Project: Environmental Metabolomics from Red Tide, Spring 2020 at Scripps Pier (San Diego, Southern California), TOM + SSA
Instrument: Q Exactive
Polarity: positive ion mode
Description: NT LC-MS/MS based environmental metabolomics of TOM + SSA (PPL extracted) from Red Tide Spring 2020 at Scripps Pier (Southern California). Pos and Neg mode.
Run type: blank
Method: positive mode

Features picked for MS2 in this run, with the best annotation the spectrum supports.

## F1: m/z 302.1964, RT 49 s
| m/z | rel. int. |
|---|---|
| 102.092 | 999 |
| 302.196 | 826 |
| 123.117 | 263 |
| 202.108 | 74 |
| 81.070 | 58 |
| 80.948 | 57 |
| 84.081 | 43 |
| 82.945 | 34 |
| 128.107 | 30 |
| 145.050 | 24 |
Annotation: Ion C15H28NO5+, likely [M+H]+ of C15H27NO5; structure open.
Peak assignments: 81.070 C6H9+; 84.081 C5H10N+; 102.092 C5H12NO+; 123.117 C9H15+; 202.108 C9H16NO4+; 302.196 C15H28NO5+ precursor
Possible structures for C15H27NO5 [M+H]+ (probability): 0.55 CC1(C)CC(OC(=O)CCC(=O)O)CC(C)(C)N1CCO; 0.07 CC1(C)CC(O)CC(C)(C)N1CCOC(=O)CCC(=O)O; 0.03 CCON1C(C)(C)CC(OC(=O)CCC(=O)O)CC1(C)C; 0.35 none of these

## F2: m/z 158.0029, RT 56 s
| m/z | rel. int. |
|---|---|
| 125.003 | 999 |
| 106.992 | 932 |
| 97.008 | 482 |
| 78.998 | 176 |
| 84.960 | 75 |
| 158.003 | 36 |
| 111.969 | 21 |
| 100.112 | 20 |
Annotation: Not annotated.

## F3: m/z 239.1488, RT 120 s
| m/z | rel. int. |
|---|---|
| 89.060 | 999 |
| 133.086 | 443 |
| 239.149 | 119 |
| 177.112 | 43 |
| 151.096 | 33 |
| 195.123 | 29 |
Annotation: Composition C10H23O6+; not identified further. May be an in-source fragment.
Peak assignments: 89.060 C4H9O2+; 133.086 C6H13O3+; 177.112 C8H17O4+ loss of C2H6O2; 239.149 C10H23O6+ precursor

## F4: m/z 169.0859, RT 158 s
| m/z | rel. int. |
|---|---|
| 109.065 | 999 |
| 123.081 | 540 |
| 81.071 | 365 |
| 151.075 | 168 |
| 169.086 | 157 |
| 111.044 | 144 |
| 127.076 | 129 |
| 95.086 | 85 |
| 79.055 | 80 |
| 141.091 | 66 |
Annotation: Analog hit: 3-hydroxy-4,6-nonadienoic acid | CCC=CC=CC(O)CC(=O)O | [M+H-H2O]+ | delta +15.9949 | +O. Ion formula C9H13O3+. The scaffold is a hypothesis.
Peak assignments: 79.055 C6H7+ loss of C3H6O3; 81.071 C6H9+ loss of C3H4O3; 109.065 C7H9O+ loss of C2H4O2; 111.044 C6H7O2+ loss of C3H6O; 123.081 C8H11O+ loss of CH2O2; 127.076 C7H11O2+ loss of C2H2O; 151.075 C9H11O2+ loss of H2O; 169.086 C9H13O3+ precursor

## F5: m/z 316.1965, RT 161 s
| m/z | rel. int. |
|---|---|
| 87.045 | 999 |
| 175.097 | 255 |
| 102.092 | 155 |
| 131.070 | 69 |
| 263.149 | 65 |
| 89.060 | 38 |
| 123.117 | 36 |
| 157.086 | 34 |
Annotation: Composition C12H30NO8+; not identified further. Another ion of the same compound would help confirm this.
Peak assignments: 87.045 C4H7O2+; 102.092 C5H12NO+; 131.070 C6H11O3+; 263.149 C12H23O6+ loss of 2 H2O + NH3

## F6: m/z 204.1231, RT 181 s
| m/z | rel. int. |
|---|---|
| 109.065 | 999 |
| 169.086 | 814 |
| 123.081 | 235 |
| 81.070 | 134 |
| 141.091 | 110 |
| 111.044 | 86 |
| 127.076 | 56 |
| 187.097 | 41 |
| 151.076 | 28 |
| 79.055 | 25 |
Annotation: Composition C9H18NO4+; not identified further. Likely class: Lactones.
Peak assignments: 81.070 C6H9+; 109.065 C7H9O+ loss of C2H9NO3; 111.044 C6H7O2+ loss of C3H11NO2; 123.081 C8H11O+ loss of CH7NO3; 127.076 C7H11O2+ loss of C2H7NO2; 141.091 C8H13O2+ loss of CH5NO2; 169.086 C9H13O3+ loss of H2O + NH3; 187.097 C9H15O4+ loss of NH3

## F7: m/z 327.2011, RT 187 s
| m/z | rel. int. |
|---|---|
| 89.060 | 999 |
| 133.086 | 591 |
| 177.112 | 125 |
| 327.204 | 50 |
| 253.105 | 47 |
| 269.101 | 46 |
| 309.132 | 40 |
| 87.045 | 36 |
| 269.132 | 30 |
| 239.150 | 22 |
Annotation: Composition C14H31O8+; not identified further.
Peak assignments: 89.060 C4H9O2+; 133.086 C6H13O3+; 177.112 C8H17O4+; 327.204 C14H31O8+ precursor

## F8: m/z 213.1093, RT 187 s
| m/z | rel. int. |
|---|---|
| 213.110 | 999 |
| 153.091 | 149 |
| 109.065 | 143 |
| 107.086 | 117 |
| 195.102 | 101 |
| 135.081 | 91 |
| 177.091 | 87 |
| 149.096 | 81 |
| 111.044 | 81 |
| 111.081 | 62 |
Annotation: Composition C9H18NaO4+; not identified further. Another ion of the same compound would help confirm this.
Peak assignments: 107.086 C8H11+; 109.065 C7H9O+; 111.044 C6H7O2+; 111.081 C7H11O+; 135.081 C9H11O+ loss of H7NaO3; 153.091 C9H13O2+ loss of H5NaO2; 213.110 C9H18NaO4+ precursor

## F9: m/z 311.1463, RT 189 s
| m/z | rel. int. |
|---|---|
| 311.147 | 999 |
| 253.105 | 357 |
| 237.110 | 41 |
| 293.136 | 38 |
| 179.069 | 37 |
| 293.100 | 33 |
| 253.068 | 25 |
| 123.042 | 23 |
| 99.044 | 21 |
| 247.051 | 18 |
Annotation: Ion C14H24NaO6+, likely [M+Na]+ of C14H24O6; structure open.
Peak assignments: 99.044 C5H7O2+; 123.042 C5H8NaO2+; 179.069 C8H12NaO3+; 237.110 C11H18NaO4+ loss of C3H6O2; 253.068 C10H14NaO6+ loss of C4H10; 253.105 C11H18NaO5+ loss of C3H6O; 293.136 C14H22NaO5+ loss of H2O; 311.147 C14H24NaO6+ precursor

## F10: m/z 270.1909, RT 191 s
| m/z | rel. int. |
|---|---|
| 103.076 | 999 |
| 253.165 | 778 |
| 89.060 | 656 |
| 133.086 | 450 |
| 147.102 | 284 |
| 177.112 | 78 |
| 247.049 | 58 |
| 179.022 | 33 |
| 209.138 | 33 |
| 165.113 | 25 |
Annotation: 2,5,8,11,14-Pentaoxahexadecan-16-ol, COCCOCCOCCOCCOCCO; C11H24O6, [M+NH4]+. No standard was run.
Peak assignments: 89.060 C4H9O2+; 103.076 C5H11O2+ (*CCOCCOC); 133.086 C6H13O3+; 147.102 C7H15O3+ (*CCOCCOCCOC); 177.112 C8H17O4+ loss of C3H11NO2; 253.165 C11H25O6+ loss of NH3
Possible structures for C11H24O6 [M+NH4]+ (probability): 0.95 2,5,8,11,14-Pentaoxahexadecan-16-ol, COCCOCCOCCOCCOCCO; 0.05 none of these

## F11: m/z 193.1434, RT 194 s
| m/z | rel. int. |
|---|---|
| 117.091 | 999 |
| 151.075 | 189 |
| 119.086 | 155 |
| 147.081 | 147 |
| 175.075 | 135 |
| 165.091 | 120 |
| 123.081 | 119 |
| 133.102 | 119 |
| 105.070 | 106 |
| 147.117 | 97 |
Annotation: Ion C9H21O4+, likely [M+H]+ of C9H20O4; structure open.
Peak assignments: 105.070 C8H9+ loss of CH12O4; 117.091 C6H13O2+ loss of C3H8O2; 123.081 C8H11O+ loss of CH10O3

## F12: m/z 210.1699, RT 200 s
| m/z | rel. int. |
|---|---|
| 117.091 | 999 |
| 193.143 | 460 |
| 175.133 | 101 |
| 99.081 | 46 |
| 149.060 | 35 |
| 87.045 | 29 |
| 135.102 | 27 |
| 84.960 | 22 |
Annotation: Ion C9H24NO4+, likely [M+NH4]+ of C9H20O4; structure open. Likely class: Organooxygen compounds.
Peak assignments: 99.081 C6H11O+; 117.091 C6H13O2+ loss of C3H11NO2; 175.133 C9H19O3+ loss of H2O + NH3; 193.143 C9H21O4+ loss of NH3
Possible structures for C9H20O4 [M+NH4]+ (probability): 0.12 1-[2-(2-hydroxypropoxy)propoxy]propan-2-ol, CC(O)COCC(C)OCC(C)O; 0.08 3-[3-(3-hydroxypropoxy)propoxy]propan-1-ol, OCCCOCCCOCCCO; 0.80 none of these

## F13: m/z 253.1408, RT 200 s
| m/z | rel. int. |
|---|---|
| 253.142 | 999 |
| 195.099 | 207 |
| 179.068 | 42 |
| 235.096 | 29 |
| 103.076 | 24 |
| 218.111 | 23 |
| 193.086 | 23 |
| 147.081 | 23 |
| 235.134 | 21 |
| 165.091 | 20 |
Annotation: Composition C12H22NaO4+; not identified further.
Peak assignments: 103.076 C5H11O2+; 147.081 C10H11O+; 165.091 C10H13O2+ loss of C2H9NaO2; 179.068 C8H12NaO3+ loss of C4H10O; 195.099 C9H16NaO3+ loss of C3H6O; 253.142 C12H22NaO4+ precursor

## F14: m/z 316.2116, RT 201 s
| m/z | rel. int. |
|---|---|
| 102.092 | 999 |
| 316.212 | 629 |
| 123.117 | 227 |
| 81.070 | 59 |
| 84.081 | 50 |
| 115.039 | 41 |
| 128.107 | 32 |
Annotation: Ion C16H30NO5+, likely [M+H]+ of C16H29NO5; structure open.
Peak assignments: 81.070 C6H9+; 84.081 C5H10N+; 102.092 C5H12NO+; 115.039 C5H7O3+; 123.117 C9H15+; 316.212 C16H30NO5+ precursor
Possible structures for C16H29NO5 [M+H]+ (probability): 0.11 COC(=O)CCC(=O)OCCN1C(C)(C)CC(O)CC1(C)C; 0.03 CC1(C)CC(OC(=O)CCCC(=O)O)CC(C)(C)N1CCO (in silico); 0.03 COC(=O)CCC(=O)OC1CC(C)(C)N(CCO)C(C)(C)C1 (in silico); 0.83 none of these

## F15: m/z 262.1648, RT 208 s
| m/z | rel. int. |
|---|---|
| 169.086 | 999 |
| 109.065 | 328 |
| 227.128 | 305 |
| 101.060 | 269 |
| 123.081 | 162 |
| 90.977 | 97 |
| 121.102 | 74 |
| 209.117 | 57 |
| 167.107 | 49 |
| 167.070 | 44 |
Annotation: Ion C12H24NO5+, likely [M+NH4]+ of C12H20O5; structure open.
Peak assignments: 101.060 C5H9O2+; 109.065 C7H9O+; 121.102 C9H13+; 123.081 C8H11O+; 167.070 C9H11O3+ loss of C3H13NO2; 167.107 C10H15O2+ loss of C2H9NO3; 169.086 C9H13O3+ loss of C3H11NO2; 209.117 C12H17O3+ loss of 2 H2O + NH3; 227.128 C12H19O4+ loss of H2O + NH3

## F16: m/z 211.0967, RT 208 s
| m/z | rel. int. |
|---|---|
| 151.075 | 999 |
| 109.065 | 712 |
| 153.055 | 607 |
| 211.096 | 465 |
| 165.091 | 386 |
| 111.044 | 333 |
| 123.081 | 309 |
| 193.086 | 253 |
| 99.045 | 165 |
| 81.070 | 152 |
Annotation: Ion C11H15O4+, likely [M+H]+ of C11H14O4; structure open.
Peak assignments: 81.070 C6H9+; 99.045 C5H7O2+; 109.065 C7H9O+; 111.044 C6H7O2+; 123.081 C8H11O+ loss of C3H4O3; 151.075 C9H11O2+ loss of C2H4O2; 153.055 C8H9O3+ loss of C3H6O; 165.091 C10H13O2+ loss of CH2O2; 193.086 C11H13O3+ loss of H2O; 211.096 C11H15O4+ precursor

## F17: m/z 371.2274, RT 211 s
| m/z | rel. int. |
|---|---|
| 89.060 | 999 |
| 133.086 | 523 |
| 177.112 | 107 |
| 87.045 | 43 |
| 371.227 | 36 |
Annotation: Octaethylene glycol, OCCOCCOCCOCCOCCOCCOCCOCCO; C16H34O9, [M+H]+. No standard was run.
Peak assignments: 87.045 C4H7O2+; 89.060 C4H9O2+ (*CCOCCO); 133.086 C6H13O3+ (*CCOCCOCCO); 177.112 C8H17O4+ (*CCOCCOCCOCCO); 371.227 C16H35O9+ precursor
Possible structures for C16H34O9 [M+H]+ (probability): 0.92 Octaethylene glycol, OCCOCCOCCOCCOCCOCCOCCOCCO; 0.08 none of these

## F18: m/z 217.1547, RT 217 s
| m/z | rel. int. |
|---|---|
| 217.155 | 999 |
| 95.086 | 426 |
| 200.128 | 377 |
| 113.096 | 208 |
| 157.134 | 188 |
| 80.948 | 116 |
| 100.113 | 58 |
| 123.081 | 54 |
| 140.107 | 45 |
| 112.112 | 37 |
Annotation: Ion C10H21N2O3+, likely [M+H]+ of C10H20N2O3; structure open.
Peak assignments: 95.086 C7H11+; 100.113 C6H14N+; 112.112 C7H14N+; 113.096 C7H13O+; 123.081 C8H11O+ loss of C2H10N2O2; 140.107 C8H14NO+ loss of C2H7NO2; 157.134 C8H17N2O+ loss of C2H4O2; 200.128 C10H18NO3+ loss of NH3; 217.155 C10H21N2O3+ precursor

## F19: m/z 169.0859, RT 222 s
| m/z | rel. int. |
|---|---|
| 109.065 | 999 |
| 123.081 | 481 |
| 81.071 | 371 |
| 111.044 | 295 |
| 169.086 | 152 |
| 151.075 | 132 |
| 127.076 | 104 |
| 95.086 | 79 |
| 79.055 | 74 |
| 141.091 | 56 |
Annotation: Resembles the [M+H-H2O]+ spectrum of 3-hydroxy-4,6-nonadienoic acid (CCC=CC=CC(O)CC(=O)O, m/z 153.0910); the precursor differs by +O. Ion formula C9H13O3+. The formula is firmer than the structure.
Peak assignments: 79.055 C6H7+ loss of C3H6O3; 81.071 C6H9+ loss of C3H4O3; 109.065 C7H9O+ loss of C2H4O2; 111.044 C6H7O2+ loss of C3H6O; 123.081 C8H11O+ loss of CH2O2; 127.076 C7H11O2+ loss of C2H2O; 151.075 C9H11O2+ loss of H2O; 169.086 C9H13O3+ precursor

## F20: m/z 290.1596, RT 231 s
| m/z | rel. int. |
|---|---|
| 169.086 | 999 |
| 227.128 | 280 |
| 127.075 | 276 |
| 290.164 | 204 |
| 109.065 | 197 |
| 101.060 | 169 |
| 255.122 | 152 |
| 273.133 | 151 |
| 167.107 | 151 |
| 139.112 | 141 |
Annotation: Composition C13H24NO6+; not identified further.
Peak assignments: 101.060 C5H9O2+; 109.065 C7H9O+; 127.075 C7H11O2+; 139.112 C9H15O+; 167.107 C10H15O2+; 169.086 C9H13O3+; 227.128 C12H19O4+ loss of CH5NO2; 290.164 C13H24NO6+ precursor

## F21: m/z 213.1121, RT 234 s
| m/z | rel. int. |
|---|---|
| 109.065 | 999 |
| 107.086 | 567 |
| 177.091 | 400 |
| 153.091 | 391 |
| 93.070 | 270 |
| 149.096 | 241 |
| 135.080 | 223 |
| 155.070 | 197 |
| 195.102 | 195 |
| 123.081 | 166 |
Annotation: Ion C11H17O4+, likely [M+H]+ of C11H16O4; structure open.
Peak assignments: 93.070 C7H9+; 107.086 C8H11+; 109.065 C7H9O+; 123.081 C8H11O+ loss of C3H6O3; 135.080 C9H11O+ loss of C2H6O3; 149.096 C10H13O+ loss of CH2O2 + H2O; 153.091 C9H13O2+ loss of C2H4O2; 155.070 C8H11O3+ loss of C3H6O; 177.091 C11H13O2+ loss of 2 H2O; 195.102 C11H15O3+ loss of H2O

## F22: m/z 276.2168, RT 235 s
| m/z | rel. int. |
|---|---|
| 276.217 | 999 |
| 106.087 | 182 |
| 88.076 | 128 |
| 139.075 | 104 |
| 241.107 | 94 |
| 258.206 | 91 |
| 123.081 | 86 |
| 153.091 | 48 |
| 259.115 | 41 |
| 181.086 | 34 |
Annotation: Tentative composition C14H30NO4+.
Peak assignments: 88.076 C4H10NO+; 106.087 C4H12NO2+; 123.081 C8H11O+; 139.075 C8H11O2+; 258.206 C14H28NO3+ loss of H2O; 276.217 C14H30NO4+ precursor

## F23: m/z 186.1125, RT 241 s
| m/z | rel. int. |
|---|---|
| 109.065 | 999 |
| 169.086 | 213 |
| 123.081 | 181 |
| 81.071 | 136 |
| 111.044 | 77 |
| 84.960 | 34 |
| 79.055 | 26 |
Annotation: Composition C9H16NO3+; not identified further.
Peak assignments: 81.071 C6H9+; 109.065 C7H9O+ loss of C2H7NO2; 111.044 C6H7O2+ loss of C3H9NO; 123.081 C8H11O+ loss of CH5NO2; 169.086 C9H13O3+ loss of NH3

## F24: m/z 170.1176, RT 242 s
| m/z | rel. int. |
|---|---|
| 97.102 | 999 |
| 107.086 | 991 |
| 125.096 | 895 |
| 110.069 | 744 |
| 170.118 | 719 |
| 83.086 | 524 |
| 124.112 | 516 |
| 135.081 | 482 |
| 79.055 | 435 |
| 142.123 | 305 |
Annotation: Composition C9H16NO2+; not identified further.
Peak assignments: 79.055 C6H7+ loss of C3H9NO2; 83.086 C6H11+ loss of C3H5NO2; 97.102 C7H13+ loss of C2H3NO2; 107.086 C8H11+ loss of CH5NO2; 124.112 C8H14N+ loss of CH2O2; 125.096 C8H13O+ loss of CH3NO; 135.081 C9H11O+ loss of H2O + NH3; 142.123 C8H16NO+ loss of CO; 170.118 C9H16NO2+ precursor

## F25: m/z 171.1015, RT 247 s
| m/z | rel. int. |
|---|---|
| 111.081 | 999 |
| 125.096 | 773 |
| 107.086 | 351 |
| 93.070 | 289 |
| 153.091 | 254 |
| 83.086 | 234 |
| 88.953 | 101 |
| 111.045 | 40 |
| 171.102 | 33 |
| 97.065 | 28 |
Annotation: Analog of 3-phenyllactic acid (O=C(O)C(O)Cc1ccccc1); mass difference +4.0313, +H4. Ion C9H15O3+, neutral C9H14O3. Probably four more hydrogens; the site is not known. The link is tentative.
Peak assignments: 83.086 C6H11+ loss of C3H4O3; 93.070 C7H9+ loss of C2H6O3; 107.086 C8H11+ loss of CH2O2 + H2O; 111.081 C7H11O+ loss of C2H4O2; 125.096 C8H13O+ loss of CH2O2; 153.091 C9H13O2+ loss of H2O; 171.102 C9H15O3+ precursor

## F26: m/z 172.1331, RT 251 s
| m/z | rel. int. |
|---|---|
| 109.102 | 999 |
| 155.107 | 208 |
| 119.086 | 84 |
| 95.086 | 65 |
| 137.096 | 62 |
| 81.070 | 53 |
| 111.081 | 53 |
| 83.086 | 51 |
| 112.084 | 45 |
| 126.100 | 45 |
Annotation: Ion C9H18NO2+, likely [M+NH4]+ of C9H14O2; structure open.
Peak assignments: 81.070 C6H9+ loss of C3H9NO2; 83.086 C6H11+ loss of C3H7NO2; 95.086 C7H11+ loss of C2H7NO2; 109.102 C8H13+ loss of CH5NO2; 111.081 C7H11O+ loss of C2H7NO; 119.086 C9H11+ loss of 2 H2O + NH3; 137.096 C9H13O+ loss of H2O + NH3; 155.107 C9H15O2+ loss of NH3

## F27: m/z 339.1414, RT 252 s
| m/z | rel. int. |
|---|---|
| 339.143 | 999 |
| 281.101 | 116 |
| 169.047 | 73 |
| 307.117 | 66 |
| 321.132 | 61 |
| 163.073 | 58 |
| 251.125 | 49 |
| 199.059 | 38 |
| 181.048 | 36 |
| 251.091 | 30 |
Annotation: Ion C15H24NaO7+, likely [M+Na]+ of C15H24O7; structure open.
Peak assignments: 163.073 C8H12NaO2+; 169.047 C6H10NaO4+; 181.048 C7H10NaO4+; 199.059 C7H12NaO5+; 251.091 C11H16NaO5+ loss of C4H8O2; 281.101 C12H18NaO6+ loss of C3H6O; 307.117 C14H20NaO6+ loss of CH4O; 321.132 C15H22NaO6+ loss of H2O; 339.143 C15H24NaO7+ precursor

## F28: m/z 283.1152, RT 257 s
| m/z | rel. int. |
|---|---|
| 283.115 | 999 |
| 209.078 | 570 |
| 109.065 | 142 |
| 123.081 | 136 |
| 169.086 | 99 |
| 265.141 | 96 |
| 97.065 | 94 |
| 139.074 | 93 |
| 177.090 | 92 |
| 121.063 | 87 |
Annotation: Ion C12H20NaO6+, likely [M+Na]+ of C12H20O6; structure open.
Peak assignments: 97.065 C6H9O+; 109.065 C7H9O+; 121.063 C6H10NaO+; 123.081 C8H11O+; 139.074 C6H12NaO2+; 169.086 C9H13O3+; 209.078 C9H14NaO4+ loss of C3H6O2; 283.115 C12H20NaO6+ precursor

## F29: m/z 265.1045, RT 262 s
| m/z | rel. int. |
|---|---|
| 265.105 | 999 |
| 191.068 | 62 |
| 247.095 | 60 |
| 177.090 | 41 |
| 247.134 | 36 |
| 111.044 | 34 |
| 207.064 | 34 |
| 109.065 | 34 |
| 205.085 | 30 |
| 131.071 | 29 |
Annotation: Ion C12H18NaO5+, likely [M+Na]+ of C12H18O5; structure open.
Peak assignments: 109.065 C7H9O+; 111.044 C6H7O2+; 131.071 C6H11O3+; 177.090 C9H14NaO2+ loss of C3H4O3; 191.068 C9H12NaO3+ loss of C3H6O2; 205.085 C10H14NaO3+ loss of C2H4O2; 207.064 C9H12NaO4+ loss of C3H6O; 247.095 C12H16NaO4+ loss of H2O; 265.105 C12H18NaO5+ precursor

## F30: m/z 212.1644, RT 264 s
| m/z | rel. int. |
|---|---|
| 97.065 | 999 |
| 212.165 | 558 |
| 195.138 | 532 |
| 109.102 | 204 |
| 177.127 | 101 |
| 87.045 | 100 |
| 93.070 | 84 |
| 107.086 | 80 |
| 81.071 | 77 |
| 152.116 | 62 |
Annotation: Composition C12H22NO2+; not identified further.
Peak assignments: 81.071 C6H9+; 87.045 C4H7O2+; 93.070 C7H9+; 97.065 C6H9O+; 107.086 C8H11+; 109.102 C8H13+; 177.127 C12H17O+ loss of H2O + NH3; 195.138 C12H19O2+ loss of NH3; 212.165 C12H22NO2+ precursor
